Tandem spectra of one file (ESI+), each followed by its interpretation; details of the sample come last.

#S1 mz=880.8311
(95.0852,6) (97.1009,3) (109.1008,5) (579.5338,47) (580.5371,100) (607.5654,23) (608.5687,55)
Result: [M+NH4]+ of TG 52:0, C55H106O6 (rule-based lipid annotation). Observed at 13.8 min. Collision energy 35.
Peak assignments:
95.0852 C7H11+
109.1008 C8H13+
579.5338 C37H71O4+
607.5654 C39H75O4+

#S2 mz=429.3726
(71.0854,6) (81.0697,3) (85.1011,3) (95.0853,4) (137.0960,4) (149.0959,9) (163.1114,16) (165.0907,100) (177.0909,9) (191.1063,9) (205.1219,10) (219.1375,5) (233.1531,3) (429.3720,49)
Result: Composition C29H49O2+; not identified further. Likely class: Prenol lipids. Observed at 13.8 min. Collision energy 35.
Peak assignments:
71.0854 C5H11+
95.0853 C7H11+
137.0960 C9H13O+
149.0959 C10H13O+
163.1114 C11H15O+
165.0907 C10H13O2+
177.0909 C11H13O2+
191.1063 C12H15O2+
205.1219 C13H17O2+
219.1375 C14H19O2+
429.3720 C29H49O2+ (precursor)

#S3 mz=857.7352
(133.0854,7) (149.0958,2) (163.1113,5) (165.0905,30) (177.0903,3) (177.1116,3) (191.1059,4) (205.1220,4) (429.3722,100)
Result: Composition C58H97O4+; not identified further. Likely class: Prenol lipids. Another ion of the same compound would help confirm this. Observed at 13.8 min. Collision energy 35.
Peak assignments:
163.1113 C11H15O+
165.0905 C10H13O2+
205.1220 C13H17O2+
429.3722 C29H49O2+

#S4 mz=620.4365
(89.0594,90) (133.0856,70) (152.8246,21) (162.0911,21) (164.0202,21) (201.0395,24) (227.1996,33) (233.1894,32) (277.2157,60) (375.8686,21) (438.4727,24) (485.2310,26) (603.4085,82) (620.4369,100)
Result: Composition C32H62NO10+; not identified further. Observed at 13.8 min. Collision energy 35.
Peak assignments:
89.0594 C4H9O2+
162.0911 C10H12NO+
201.0395 C8H9O6+
227.1996 C14H27O2+
233.1894 C16H25O+
277.2157 C18H29O2+
603.4085 C32H59O10+ (loss of NH3)
620.4369 C32H62NO10+ (precursor)

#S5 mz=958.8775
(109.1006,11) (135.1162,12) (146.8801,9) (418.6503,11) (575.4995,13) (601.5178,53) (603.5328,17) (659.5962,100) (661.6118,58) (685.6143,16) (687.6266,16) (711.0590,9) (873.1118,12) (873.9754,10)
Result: Level 3: TG 58:3 | C61H112O6 | [M+NH4]+. Observed at 13.9 min. Collision energy 35.
Peak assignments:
109.1006 C8H13+
135.1162 C10H15+
601.5178 C39H69O4+
603.5328 C39H71O4+
659.5962 C43H79O4+
661.6118 C43H81O4+
687.6266 C45H83O4+

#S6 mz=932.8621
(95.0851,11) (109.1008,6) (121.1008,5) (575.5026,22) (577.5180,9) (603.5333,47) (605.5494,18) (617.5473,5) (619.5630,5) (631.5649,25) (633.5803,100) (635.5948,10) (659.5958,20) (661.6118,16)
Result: triacylglycerol; TG 56:2; C59H110O6; [M+NH4]+. Observed at 13.9 min. Collision energy 35.
Peak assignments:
95.0851 C7H11+
109.1008 C8H13+
121.1008 C9H13+
575.5026 C37H67O4+
577.5180 C37H69O4+
603.5333 C39H71O4+
605.5494 C39H73O4+
617.5473 C40H73O4+
619.5630 C40H75O4+
631.5649 C41H75O4+
633.5803 C41H77O4+
635.5948 C41H79O4+
659.5958 C43H79O4+
661.6118 C43H81O4+

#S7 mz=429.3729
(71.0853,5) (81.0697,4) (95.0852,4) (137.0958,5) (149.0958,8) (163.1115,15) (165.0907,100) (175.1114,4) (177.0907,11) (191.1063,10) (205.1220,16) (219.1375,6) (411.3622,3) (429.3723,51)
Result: Composition C29H49O2+; not identified further. Likely class: Prenol lipids. Observed at 13.9 min. Collision energy 35.
Peak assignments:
71.0853 C5H11+
81.0697 C6H9+
137.0958 C9H13O+
149.0958 C10H13O+
163.1115 C11H15O+
165.0907 C10H13O2+
175.1114 C12H15O+
177.0907 C11H13O2+
191.1063 C12H15O2+
205.1220 C13H17O2+
219.1375 C14H19O2+
429.3723 C29H49O2+ (precursor)

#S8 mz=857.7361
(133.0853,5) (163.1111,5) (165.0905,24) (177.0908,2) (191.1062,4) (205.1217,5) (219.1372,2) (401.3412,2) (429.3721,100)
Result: Composition C58H97O4+; not identified further. Likely class: Prenol lipids. Another ion of the same compound would help confirm this. Observed at 13.9 min. Collision energy 35.
Peak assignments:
163.1111 C11H15O+
165.0905 C10H13O2+
205.1217 C13H17O2+
429.3721 C29H49O2+

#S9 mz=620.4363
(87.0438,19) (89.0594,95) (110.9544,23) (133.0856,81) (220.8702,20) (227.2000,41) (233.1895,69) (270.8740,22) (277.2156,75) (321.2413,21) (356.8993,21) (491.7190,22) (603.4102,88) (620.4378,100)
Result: Likely formula C32H58O10 ([M+NH4]+, ion C32H62NO10+). Observed at 13.9 min. Collision energy 35.
Peak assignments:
87.0438 C4H7O2+
89.0594 C4H9O2+
227.2000 C14H27O2+
233.1895 C16H25O+
277.2156 C18H29O2+
321.2413 C20H33O3+
603.4102 C32H59O10+ (loss of NH3)
620.4378 C32H62NO10+ (precursor)
Ranked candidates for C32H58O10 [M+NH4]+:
29% Igepal CA, CC(C)(C)CC(C)(C)c1ccc(OCCOCCOCCOCCOCCOCCOCCOCCOCCO)cc1
17% CCCCCCCCc1ccc(OCCOCCOCCOCCOCCOCCOCCOCCOCCO)cc1
3% CCCCCCCCc1ccccc1OCCOCCOCCOCCOCCOCCOCCOCCOCCO
51% something else

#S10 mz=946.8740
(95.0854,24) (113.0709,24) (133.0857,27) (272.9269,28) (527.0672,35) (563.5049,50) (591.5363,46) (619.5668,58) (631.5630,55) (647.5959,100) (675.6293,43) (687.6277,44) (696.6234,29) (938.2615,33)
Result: [M+NH4]+ of TG 57:2, C60H112O6 (rule-based lipid annotation). Sum composition; the individual chains are not resolved. Observed at 13.9 min. Collision energy 35.
Peak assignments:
95.0854 C7H11+
631.5630 C41H75O4+
647.5959 C42H79O4+
687.6277 C45H83O4+

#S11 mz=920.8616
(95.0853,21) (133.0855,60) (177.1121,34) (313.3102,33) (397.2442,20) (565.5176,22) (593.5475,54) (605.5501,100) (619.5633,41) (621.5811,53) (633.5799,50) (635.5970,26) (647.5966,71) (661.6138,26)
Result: Likely formula C58H110O6 ([M+NH4]+, ion C58H114NO6+). Likely class: Glycerolipids. Observed at 13.9 min. Collision energy 35.
Peak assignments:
95.0853 C7H11+
313.3102 C20H41O2+
565.5176 C36H69O4+
593.5475 C38H73O4+
605.5501 C39H73O4+
619.5633 C40H75O4+
621.5811 C40H77O4+
633.5799 C41H77O4+
635.5970 C41H79O4+
647.5966 C42H79O4+

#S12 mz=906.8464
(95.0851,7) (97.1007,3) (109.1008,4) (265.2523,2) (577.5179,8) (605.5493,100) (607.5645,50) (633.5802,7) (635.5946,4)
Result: Lipid: TG 54:1 (C57H108O6, [M+NH4]+). Observed at 13.9 min. Collision energy 35.
Peak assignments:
95.0851 C7H11+
109.1008 C8H13+
577.5179 C37H69O4+
605.5493 C39H73O4+
607.5645 C39H75O4+
633.5802 C41H77O4+

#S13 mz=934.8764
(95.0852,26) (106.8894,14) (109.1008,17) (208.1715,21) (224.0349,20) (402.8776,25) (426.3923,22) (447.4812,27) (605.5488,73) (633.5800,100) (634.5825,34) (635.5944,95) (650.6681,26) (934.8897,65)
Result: Composition C59H116NO6+; not identified further. Likely class: Glycerolipids. Observed at 13.9 min. Collision energy 35.
Peak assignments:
95.0852 C7H11+
109.1008 C8H13+
426.3923 C26H52NO3+
605.5488 C39H73O4+
633.5800 C41H77O4+
635.5944 C41H79O4+

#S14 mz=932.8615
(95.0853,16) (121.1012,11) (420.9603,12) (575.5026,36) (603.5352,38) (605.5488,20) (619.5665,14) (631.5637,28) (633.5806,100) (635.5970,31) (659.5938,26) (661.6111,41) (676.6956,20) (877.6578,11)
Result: triacylglycerol; TG 56:2; C59H110O6; [M+NH4]+. Observed at 13.9 min. Collision energy 35.
Peak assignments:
95.0853 C7H11+
121.1012 C9H13+
575.5026 C37H67O4+
605.5488 C39H73O4+
631.5637 C41H75O4+
633.5806 C41H77O4+
635.5970 C41H79O4+
659.5938 C43H79O4+
661.6111 C43H81O4+
676.6956 C45H90NO2+

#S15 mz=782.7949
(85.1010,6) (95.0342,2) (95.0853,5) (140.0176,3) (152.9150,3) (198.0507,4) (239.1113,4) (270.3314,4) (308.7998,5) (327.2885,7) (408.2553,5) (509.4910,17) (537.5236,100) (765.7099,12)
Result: Unknown. Observed at 13.9 min. Collision energy 35.

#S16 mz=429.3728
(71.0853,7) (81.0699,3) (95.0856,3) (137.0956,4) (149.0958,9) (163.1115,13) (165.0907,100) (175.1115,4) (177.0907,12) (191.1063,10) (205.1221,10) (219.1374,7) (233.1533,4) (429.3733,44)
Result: Composition C29H49O2+; not identified further. Likely class: Prenol lipids. Observed at 13.9 min. Collision energy 35.
Peak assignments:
71.0853 C5H11+
137.0956 C9H13O+
149.0958 C10H13O+
163.1115 C11H15O+
165.0907 C10H13O2+
175.1115 C12H15O+
177.0907 C11H13O2+
191.1063 C12H15O2+
205.1221 C13H17O2+
219.1374 C14H19O2+
233.1533 C15H21O2+ (loss of C14H28)
429.3733 C29H49O2+ (precursor)
Ranked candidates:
12% Cc1c(C)c2c(c(C)c1O)C=CC(C)(CCCC(C)CCCC(C)CCCC(C)C)O2 as [M+H]+
9% Tocopherylquinone, CC1=C(C)C(=O)C(CCC(C)(O)CCCC(C)CCCC(C)CCCC(C)C)=C(C)C1=O as [M+H-H2O]+
4% Cc1c(C)c2c(c(C)c1O)CCC(C)(CCCC(C)CCCC(C)CCCC(C)(C)O)O2 as [M+H-H2O]+
3% 13-hydroxy-alpha-tocopherol, Cc1c(C)c2c(c(C)c1O)CCC(C)(CCCC(C)CCCC(C)CCCC(C)CO)O2 as [M+H-H2O]+
72% something else

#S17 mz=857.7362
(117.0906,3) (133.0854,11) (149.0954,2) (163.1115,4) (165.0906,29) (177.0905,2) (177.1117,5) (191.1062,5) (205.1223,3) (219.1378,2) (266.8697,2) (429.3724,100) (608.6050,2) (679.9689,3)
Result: Composition C58H97O4+; not identified further. Likely class: Prenol lipids. Another ion of the same compound would help confirm this. Observed at 13.9 min. Collision energy 35.
Peak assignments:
165.0906 C10H13O2+
191.1062 C12H15O2+
429.3724 C29H49O2+

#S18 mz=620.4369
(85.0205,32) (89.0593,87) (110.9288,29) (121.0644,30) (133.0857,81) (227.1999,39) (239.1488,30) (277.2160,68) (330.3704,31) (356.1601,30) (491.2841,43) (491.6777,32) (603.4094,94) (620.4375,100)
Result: Likely formula C32H58O10 ([M+NH4]+, ion C32H62NO10+). Observed at 13.9 min. Collision energy 35.
Peak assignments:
89.0593 C4H9O2+
121.0644 C8H9O+
227.1999 C14H27O2+
239.1488 C10H23O6+
277.2160 C18H29O2+
491.2841 C24H43O10+ (loss of C8H19N)
603.4094 C32H59O10+ (loss of NH3)
620.4375 C32H62NO10+ (precursor)
Ranked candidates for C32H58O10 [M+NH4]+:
29% Igepal CA, CC(C)(C)CC(C)(C)c1ccc(OCCOCCOCCOCCOCCOCCOCCOCCOCCO)cc1
17% CCCCCCCCc1ccc(OCCOCCOCCOCCOCCOCCOCCOCCOCCO)cc1
3% CCCCCCCCc1ccccc1OCCOCCOCCOCCOCCOCCOCCOCCOCCO
51% something else

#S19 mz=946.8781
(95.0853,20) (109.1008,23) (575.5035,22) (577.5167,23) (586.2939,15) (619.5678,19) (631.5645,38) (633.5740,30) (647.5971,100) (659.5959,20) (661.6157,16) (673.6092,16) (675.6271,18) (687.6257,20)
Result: Level 3: TG 57:2 | C60H112O6 | [M+NH4]+. Only the total of carbons and double bonds is known. Observed at 14.0 min. Collision energy 35.
Peak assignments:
95.0853 C7H11+
109.1008 C8H13+
575.5035 C37H67O4+
577.5167 C37H69O4+
631.5645 C41H75O4+
647.5971 C42H79O4+
659.5959 C43H79O4+
673.6092 C44H81O4+
675.6271 C44H83O4+
687.6257 C45H83O4+

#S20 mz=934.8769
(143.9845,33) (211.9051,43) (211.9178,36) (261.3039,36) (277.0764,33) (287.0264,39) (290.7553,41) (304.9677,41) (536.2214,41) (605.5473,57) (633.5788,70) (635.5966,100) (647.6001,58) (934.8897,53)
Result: Lipid: TG 56:1 (C59H112O6, [M+NH4]+). Observed at 14.0 min. Collision energy 35.
Peak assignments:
605.5473 C39H73O4+
633.5788 C41H77O4+
635.5966 C41H79O4+

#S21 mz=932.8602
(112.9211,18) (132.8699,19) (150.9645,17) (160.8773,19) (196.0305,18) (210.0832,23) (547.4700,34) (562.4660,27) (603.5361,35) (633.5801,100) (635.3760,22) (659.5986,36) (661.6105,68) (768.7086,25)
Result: triacylglycerol; TG 56:2; C59H110O6; [M+NH4]+. Observed at 14.0 min. Collision energy 35.
Peak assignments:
547.4700 C35H63O4+
633.5801 C41H77O4+
661.6105 C43H81O4+

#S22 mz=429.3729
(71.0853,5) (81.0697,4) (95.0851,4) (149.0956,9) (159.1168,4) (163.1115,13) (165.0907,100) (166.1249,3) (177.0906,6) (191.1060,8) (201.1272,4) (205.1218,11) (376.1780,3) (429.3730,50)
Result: Composition C29H49O2+; not identified further. Likely class: Prenol lipids. Observed at 14.0 min. Collision energy 35.
Peak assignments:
71.0853 C5H11+
81.0697 C6H9+
149.0956 C10H13O+
159.1168 C12H15+
163.1115 C11H15O+
165.0907 C10H13O2+
177.0906 C11H13O2+
191.1060 C12H15O2+
201.1272 C14H17O+
205.1218 C13H17O2+
429.3730 C29H49O2+ (precursor)
Ranked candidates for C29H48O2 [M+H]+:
26% Cc1c(C)c2c(c(C)c1O)CCC(C)(C=CCC(C)CCCC(C)CCCC(C)C)O2
74% something else

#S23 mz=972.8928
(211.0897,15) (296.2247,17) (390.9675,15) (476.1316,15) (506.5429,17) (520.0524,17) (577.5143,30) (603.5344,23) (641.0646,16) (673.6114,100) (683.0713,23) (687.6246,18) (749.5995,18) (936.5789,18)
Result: triacylglycerol; TG 59:3; C62H114O6; [M+NH4]+. Sum composition; the individual chains are not resolved. Observed at 14.0 min. Collision energy 35.
Peak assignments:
603.5344 C39H71O4+
673.6114 C44H81O4+
687.6246 C45H83O4+

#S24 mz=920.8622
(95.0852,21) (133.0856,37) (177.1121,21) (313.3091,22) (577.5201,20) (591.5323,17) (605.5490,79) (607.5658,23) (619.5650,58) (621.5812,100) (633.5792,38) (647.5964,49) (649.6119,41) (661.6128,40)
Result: Likely formula C58H110O6 ([M+NH4]+, ion C58H114NO6+). Likely class: Glycerolipids. Observed at 14.0 min. Collision energy 35.
Peak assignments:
95.0852 C7H11+
313.3091 C20H41O2+
591.5323 C38H71O4+
605.5490 C39H73O4+
607.5658 C39H75O4+
619.5650 C40H75O4+
621.5812 C40H77O4+
633.5792 C41H77O4+
647.5964 C42H79O4+
649.6119 C42H81O4+
661.6128 C43H81O4+

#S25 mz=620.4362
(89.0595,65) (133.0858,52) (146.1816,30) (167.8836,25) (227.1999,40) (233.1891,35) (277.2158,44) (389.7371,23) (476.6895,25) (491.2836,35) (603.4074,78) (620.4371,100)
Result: Likely formula C32H58O10 ([M+NH4]+, ion C32H62NO10+). Observed at 14.0 min. Collision energy 35.
Peak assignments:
89.0595 C4H9O2+
227.1999 C14H27O2+
233.1891 C16H25O+
277.2158 C18H29O2+
491.2836 C24H43O10+ (loss of C8H19N)
603.4074 C32H59O10+ (loss of NH3)
620.4371 C32H62NO10+ (precursor)
Ranked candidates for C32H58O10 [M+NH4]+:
29% Igepal CA, CC(C)(C)CC(C)(C)c1ccc(OCCOCCOCCOCCOCCOCCOCCOCCOCCO)cc1
17% CCCCCCCCc1ccc(OCCOCCOCCOCCOCCOCCOCCOCCOCCO)cc1
3% CCCCCCCCc1ccccc1OCCOCCOCCOCCOCCOCCOCCOCCOCCO
51% something else

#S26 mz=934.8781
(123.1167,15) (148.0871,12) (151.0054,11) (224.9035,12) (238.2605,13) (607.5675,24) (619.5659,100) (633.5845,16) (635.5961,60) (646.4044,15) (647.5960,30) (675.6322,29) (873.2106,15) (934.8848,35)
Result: Level 3: TG 56:1 | C59H112O6 | [M+NH4]+. Observed at 14.0 min. Collision energy 35.
Peak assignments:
123.1167 C9H15+
148.0871 C10H12O+•
619.5659 C40H75O4+
635.5961 C41H79O4+
647.5960 C42H79O4+
934.8848 C59H116NO6+ (precursor)

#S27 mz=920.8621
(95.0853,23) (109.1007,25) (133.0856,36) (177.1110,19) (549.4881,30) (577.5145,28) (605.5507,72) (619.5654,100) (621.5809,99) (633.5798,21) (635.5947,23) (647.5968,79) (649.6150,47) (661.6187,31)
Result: [M+NH4]+ of TG 55:1, C58H110O6 (rule-based lipid annotation). Observed at 14.1 min. Collision energy 35.
Peak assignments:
95.0853 C7H11+
109.1007 C8H13+
605.5507 C39H73O4+
619.5654 C40H75O4+
621.5809 C40H77O4+
633.5798 C41H77O4+
635.5947 C41H79O4+
647.5968 C42H79O4+

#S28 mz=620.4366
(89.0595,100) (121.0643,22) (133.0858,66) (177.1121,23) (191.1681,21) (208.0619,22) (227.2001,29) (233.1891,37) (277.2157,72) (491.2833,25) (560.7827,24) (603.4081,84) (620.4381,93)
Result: Likely formula C32H58O10 ([M+NH4]+, ion C32H62NO10+). Observed at 14.1 min. Collision energy 35.
Peak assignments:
89.0595 C4H9O2+
121.0643 C8H9O+
177.1121 C8H17O4+
227.2001 C14H27O2+
233.1891 C16H25O+
277.2157 C18H29O2+
491.2833 C24H43O10+ (loss of C8H19N)
603.4081 C32H59O10+ (loss of NH3)
620.4381 C32H62NO10+ (precursor)
Ranked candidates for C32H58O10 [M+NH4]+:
30% Igepal CA, CC(C)(C)CC(C)(C)c1ccc(OCCOCCOCCOCCOCCOCCOCCOCCOCCO)cc1
17% CCCCCCCCc1ccc(OCCOCCOCCOCCOCCOCCOCCOCCOCCO)cc1
3% CCCCCCCCc1ccccc1OCCOCCOCCOCCOCCOCCOCCOCCOCCO
50% something else

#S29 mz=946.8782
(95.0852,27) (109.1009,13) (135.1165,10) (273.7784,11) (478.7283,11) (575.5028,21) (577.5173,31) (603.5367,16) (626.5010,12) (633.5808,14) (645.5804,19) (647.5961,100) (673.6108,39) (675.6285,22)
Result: triacylglycerol; TG 57:2; C60H112O6; [M+NH4]+. Observed at 14.1 min. Collision energy 35.
Peak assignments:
95.0852 C7H11+
109.1009 C8H13+
135.1165 C10H15+
575.5028 C37H67O4+
577.5173 C37H69O4+
633.5808 C41H77O4+
645.5804 C42H77O4+
647.5961 C42H79O4+
673.6108 C44H81O4+
675.6285 C44H83O4+

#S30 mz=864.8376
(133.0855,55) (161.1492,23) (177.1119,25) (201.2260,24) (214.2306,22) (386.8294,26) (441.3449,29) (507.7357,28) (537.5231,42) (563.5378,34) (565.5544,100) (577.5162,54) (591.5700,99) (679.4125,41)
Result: Tentative composition C55H110NO5+. Observed at 14.1 min. Collision energy 35.
Peak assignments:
537.5231 C35H69O3+
563.5378 C37H71O3+
565.5544 C37H73O3+
591.5700 C39H75O3+

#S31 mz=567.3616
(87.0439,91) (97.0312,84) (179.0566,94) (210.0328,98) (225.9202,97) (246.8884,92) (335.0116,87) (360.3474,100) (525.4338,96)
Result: Unknown. Observed at 14.1 min. Collision energy 35.

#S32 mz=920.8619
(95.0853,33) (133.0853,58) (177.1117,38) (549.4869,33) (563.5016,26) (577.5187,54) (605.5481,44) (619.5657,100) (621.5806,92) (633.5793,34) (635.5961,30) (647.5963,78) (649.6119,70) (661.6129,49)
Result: Tentative composition C58H114NO6+. Observed at 14.1 min. Collision energy 35.
Peak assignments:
95.0853 C7H11+
549.4869 C35H65O4+
563.5016 C36H67O4+
577.5187 C37H69O4+
605.5481 C39H73O4+
619.5657 C40H75O4+
621.5806 C40H77O4+
633.5793 C41H77O4+
635.5961 C41H79O4+
647.5963 C42H79O4+
649.6119 C42H81O4+
661.6129 C43H81O4+

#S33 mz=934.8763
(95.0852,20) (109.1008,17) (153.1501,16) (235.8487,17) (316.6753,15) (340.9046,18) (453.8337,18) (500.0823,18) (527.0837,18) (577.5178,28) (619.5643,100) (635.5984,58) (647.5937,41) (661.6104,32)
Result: Lipid: TG 56:1 (C59H112O6, [M+NH4]+). Observed at 14.1 min. Collision energy 35.
Peak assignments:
95.0852 C7H11+
109.1008 C8H13+
577.5178 C37H69O4+
619.5643 C40H75O4+
647.5937 C42H79O4+
661.6104 C43H81O4+

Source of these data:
Organism or sample type: Homo sapiens
MS platform: Obitrap ID-X Tribrid
Sample metadata: method: reversed-phase C18, positive ESI, lipidomics; clinical group: deceased body donor; material: tibial bone; decomposition stage: Skeletonised; time: 219 days post-mortem
Project: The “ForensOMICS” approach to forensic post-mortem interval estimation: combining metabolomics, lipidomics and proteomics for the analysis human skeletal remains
